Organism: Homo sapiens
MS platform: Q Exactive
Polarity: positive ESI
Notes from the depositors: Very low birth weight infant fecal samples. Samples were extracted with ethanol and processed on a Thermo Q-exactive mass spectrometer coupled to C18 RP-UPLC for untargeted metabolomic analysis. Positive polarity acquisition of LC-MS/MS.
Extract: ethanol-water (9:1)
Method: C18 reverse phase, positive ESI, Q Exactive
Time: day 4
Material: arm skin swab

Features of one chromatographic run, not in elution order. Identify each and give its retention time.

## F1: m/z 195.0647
strong (>30%): 165.0549 [C9H9O3+] 89.0599 135.0442 [C8H7O2+] 153.0549 [C8H9O3+] 195.0641 [C10H11O4+ (precursor)] 149.0601 [C9H9O2+] 107.0493 [C7H7O+] 135.0806
medium (5-30%): 177.0549 [C10H9O3+] 118.0464 79.0545 [C6H7+] 93.0700 [C7H9+] 125.0597 [C7H9O2+] 133.0286 [C8H5O2+]
## F2: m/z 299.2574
strong (>30%): 95.0855 [C7H11+] 99.0805 [C6H11O+] 71.0858 [C5H11+] 83.0857 [C6H11+] 97.1012 [C7H13+] 81.0701 [C6H9+] 69.0702 [C5H9+] 109.1013 [C8H13+] 57.0704 [C4H9+] 123.0804 93.0699 [C7H9+] 107.0492 [C7H7O+] 107.0855 [C8H11+] 235.1694
## F3: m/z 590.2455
strong (>30%): 167.0705 [C9H11O3+] 209.0811 [C11H13O4+]
medium (5-30%): 183.0652 [C9H11O4+] 127.0755 [C7H11O2+] 177.0547 [C10H9O3+] 149.0599 [C9H9O2+] 181.0861 [C10H13O3+] 155.0704 [C8H11O3+] 168.0739 191.0704 [C11H11O3+] 210.0843
weak (<5%): 153.0911 [C9H13O2+] 125.0598 [C7H9O2+] 121.0649 [C8H9O+]
## F4: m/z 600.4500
strong (>30%): 291.1588 [C17H23O4+] 59.0495 [C3H7O+] 57.0340 [C3H5O+] 167.1073 [C10H15O2+] 183.1016 [C10H15O3+] 95.0857 [C7H11+] 81.0700 [C6H9+] 57.0703 [C4H9+] 149.0960 [C10H13O+] 309.1691 [C17H25O5+]
medium (5-30%): 71.0858 [C5H11+] 126.0660 109.0648 [C7H9O+] 89.0596
## F5: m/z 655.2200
strong (>30%): 205.0475 [C9H10NaO4+] 655.2165 [C28H40NaO16+ (precursor)]
medium (5-30%): 493.1689 [C22H30NaO11+] 266.0756 395.1309 [C17H24NaO9+] 510.3044 381.1126 399.2040 [C20H31O8+] 206.0508 247.2968 567.7068 124.8628
## F6: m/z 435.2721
strong (>30%): 435.2746 [C23H40NaO6+ (precursor)] 169.0475 [C6H10NaO4+]
medium (5-30%): 156.0394 95.0856 [C7H11+] 81.0701 [C6H9+] 99.0806 [C6H11O+] 125.0961 197.1172 [C11H17O3+] 69.0702 [C5H9+] 109.1013 [C8H13+] 107.0856 [C8H11+] 71.0858 [C5H11+] 249.1092 [C12H18NaO4+] 141.0547 [C7H9O3+]
## F7: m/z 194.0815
strong (>30%): 103.0390 [C4H7O3+] 194.0812 [C10H12NO3+ (precursor)] 89.0598 [C4H9O2+] 174.9916 85.0286 [C4H5O2+] 69.0338 [C4H5O+] 150.0916 [C9H12NO+] 97.0649 [C6H9O+]
medium (5-30%): 87.0442 [C4H7O2+] 56.9653 139.0754 [C8H11O2+] 157.0862 152.1074 71.0495 [C4H7O+]
## F8: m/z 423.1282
strong (>30%): 181.0495 [C9H9O4+] 208.0731 [C11H12O4+•] 226.0834 [C11H14O5+•] 197.0445 [C9H9O5+] 225.0759 [C11H13O5+]
medium (5-30%): 165.0549 [C9H9O3+] 405.1832 167.0704 [C9H11O3+] 137.0597 [C8H9O2+] 95.0492 [C6H7O+] 155.0704 [C8H11O3+] 180.0783 [C10H12O3+•] 209.0776 207.0655 [C11H11O4+]
## F9: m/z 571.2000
strong (>30%): 219.1018 [C13H15O3+] 181.0496 [C9H9O4+]
medium (5-30%): 220.1051 189.0910 [C12H13O2+] 249.1121 [C14H17O4+] 182.0531 167.0705 [C9H11O3+]
weak (<5%): 201.0907 [C13H13O2+] 137.0598 159.0807 179.0703 155.0704 199.0596 181.0833
## F10: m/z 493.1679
strong (>30%): 205.0473 [C9H10NaO4+] 493.1682 [C22H30NaO11+ (precursor)]
medium (5-30%): 266.0760 [C11H15NaO6+•] 206.0507
weak (<5%): 267.0828 137.0595 185.0812 208.0973 181.0492 249.0729
## F11: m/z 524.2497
strong (>30%): 163.0754 [C10H11O2+] 107.0492 [C7H7O+] 137.0597 [C8H9O2+] 131.0491 [C9H7O+]
medium (5-30%): 207.1017 [C12H15O3+] 327.1588 [C20H23O4+] 89.0598 [C4H9O2+] 221.1173 [C13H17O3+] 149.0597 [C9H9O2+] 181.0495 [C9H9O4+] 164.0788 133.0859 [C6H13O3+] 138.0632 177.0908 [C11H13O2+]
## F12: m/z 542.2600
strong (>30%): 137.0596 [C8H9O2+] 163.0753 [C10H11O2+] 167.0703 [C9H11O3+] 151.0390 [C8H7O3+]
medium (5-30%): 357.1697 375.1801 [C21H27O6+] 181.0495 [C9H9O4+] 151.0753 [C9H11O2+] 325.1431 131.0491 [C9H7O+] 138.0632 169.0497 [C8H9O4+] 203.1066 [C13H15O2+] 177.0909 [C11H13O2+]
## F13: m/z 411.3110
strong (>30%): 99.0805 [C6H11O+] 71.0858 [C5H11+] 93.0699 [C7H9+] 277.2157 [C18H29O2+] 81.0700 [C6H9+] 125.0961 95.0856 [C7H11+] 67.0546 [C5H7+] 107.0855 [C8H11+] 111.0804 [C7H11O+] 109.1012 [C8H13+] 295.2262 [C18H31O3+] 177.1272 [C12H17O+] 99.0440 [C5H7O2+]
## F14: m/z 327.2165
strong (>30%): 275.2002 95.0856 [C7H11+] 93.0700 [C7H9+] 81.0701 [C6H9+] 107.0855 [C8H11+] 125.0961 67.0546 [C5H7+] 139.1117 109.1012 [C8H13+] 57.0704 121.1012 95.0492 [C6H7O+] 293.2100 79.0544 [C6H7+]
## F15: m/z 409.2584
strong (>30%): 409.2581 [C23H37O6+ (precursor)]
medium (5-30%): 89.0598 195.1227 [C8H19O5+] 95.0856 [C7H11+] 69.0703 [C5H9+] 97.1013 [C7H13+] 83.0857 [C6H11+] 125.0962 109.1013 [C8H13+] 99.0441 [C5H7O2+] 81.0700 [C6H9+] 93.0700 [C7H9+] 111.1169 [C8H15+] 57.0704 [C4H9+]

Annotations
F1 (195.0647): Formula only (level 4): C10H10O4, [M+H]+. It comes off at 1.0 min.
F2 (299.2574): Level 3: related to FA 18:3;O, with +H4 (+4.0313 Da). (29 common, 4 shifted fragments) Likely C18H34O3, observed as [M+H]+. The link is tentative. It comes off at 3.6 min.
F3 (590.2455): C26H40NO14+; most likely C26H36O14 as [M+NH4]+. No structure assigned. It comes off at 1.8 min.
Structure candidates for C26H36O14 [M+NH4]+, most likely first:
  COC(=O)C1=C(C)C(O)CC1C(CO)C(=O)OC1C2C=COC(OC3OC(CO)C(O)C(O)C3O)C2C2(C)OC12 (0.11)
  COc1cc(C(OC2OC(CO)C(O)C(O)C2O)C(CO)Oc2c(OC)cc(CO)cc2OC)cc(OC)c1O (in silico) (0.06)
  COc1cc(C(O)C(CO)Oc2c(OC)cc(COC3OC(CO)C(O)C(O)C3O)cc2OC)cc(OC)c1O (in silico) (0.03)
  not listed (0.80)
F4 (600.4500): C33H62NO8+; most likely C33H58O8 as [M+NH4]+. No structure assigned. Confidence 0.96. It comes off at 5.6 min.
F5 (655.2200): C28H40NaO16+; most likely C28H40O16 as [M+Na]+. No structure assigned. It comes off at 1.4 min.
F6 (435.2721): Ion formula C23H40NaO6+; adduct and structure open. Another ion of the same compound would help confirm this. Confidence 0.90. It comes off at 3.9 min.
F7 (194.0815): Ion formula C10H12NO3+; adduct and structure open. Confidence 1.00. It comes off at 0.4 min.
F8 (423.1282): C20H23O10+; most likely C20H22O10 as [M+H]+. No structure assigned. Confidence 0.94. It comes off at 2.4 min.
Structure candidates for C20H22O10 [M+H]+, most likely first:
  COc1cc(C(=O)C(CO)Oc2c(OC)cc(C(=O)O)cc2OC)cc(OC)c1O (0.47)
  not listed (0.53)
F9 (571.2000): Ion formula C26H35O14+; adduct and structure open. Confidence 0.96. It comes off at 2.0 min.
F10 (493.1679): C22H30NaO11+; most likely C22H30O11 as [M+Na]+. No structure assigned. It comes off at 1.6 min.
Structure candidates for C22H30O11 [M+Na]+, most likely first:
  COc1cc(C(O)C(CO)Oc2c(OC)cc(C(O)C(O)CO)cc2OC)cc(OC)c1O (in silico) (0.18)
  not listed (0.82)
F11 (524.2497): C26H38NO10+; most likely C26H34O10 as [M+NH4]+. No structure assigned. It comes off at 2.4 min.
F12 (542.2600): C26H40NO11+; most likely C26H36O11 as [M+NH4]+. No structure assigned. Confidence 0.97. It comes off at 2.2 min.
F13 (411.3110): Ion C24H43O5+; neutral C24H42O5, RDBE 4; structure open. It comes off at 4.0 min.
F14 (327.2165): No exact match. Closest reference: FA 18:3;O2 ([M+H-H2O]+ 293.2111), shifted by +34.0055 (+H2O2). (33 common, 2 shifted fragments) Ion formula C18H31O5+. The scaffold is a hypothesis. It comes off at 3.6 min.
F15 (409.2584): Formula C23H36O6 ([M+H]+), rings plus double bonds: 6. No structure assigned. It comes off at 3.6 min.
